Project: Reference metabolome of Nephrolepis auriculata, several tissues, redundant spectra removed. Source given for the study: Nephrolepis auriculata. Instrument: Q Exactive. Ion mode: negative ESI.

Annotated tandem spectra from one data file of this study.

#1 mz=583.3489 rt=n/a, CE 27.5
59.0138 = 999 [C2H3O2-],
71.0139 = 175 [C3H3O2-],
73.0293 = 24,
83.0139 = 33,
85.0295 = 46 [C4H5O2-],
89.0245 = 139 [C3H5O3-],
91.0401 = 39,
101.0245 = 151 [C4H5O3-],
113.0246 = 100 [C5H5O3-],
119.0353 = 39,
161.0458 = 68 [C6H9O5-],
235.0820 = 39,
253.0929 = 289 [C9H17O8-],
541.3389 = 180 [C29H49O9-]
Call: C31H51O10-; most likely C31H52O10 as [M-H]-. No structure assigned.

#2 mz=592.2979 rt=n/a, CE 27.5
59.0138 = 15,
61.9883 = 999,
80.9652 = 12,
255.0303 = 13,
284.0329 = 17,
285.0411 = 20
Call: Level 4: C27H46NO13-.

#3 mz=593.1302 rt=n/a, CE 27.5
121.0296 = 999 [C7H5O2-],
122.0329 = 19,
165.0193 = 49 [C8H5O4-],
181.0658 = 26,
197.0608 = 17,
209.0455 = 573 [C10H9O5-],
210.0490 = 18,
225.0562 = 20,
313.0716 = 21,
383.0756 = 13,
417.0966 = 14,
505.1137 = 24,
549.1036 = 68,
593.1305 = 106 [C30H25O13- precursor]
Call: C30H25O13-; most likely C30H26O13 as [M-H]-. No structure assigned.
Ranked candidates for C30H26O13 [M-H]-: O=C(O)c1ccc(C(=O)OCCOC(=O)c2ccc(C(=O)OCCOC(=O)c3ccc(C(=O)OCCO)cc3)cc2)cc1 (0.29); none of these (0.71)
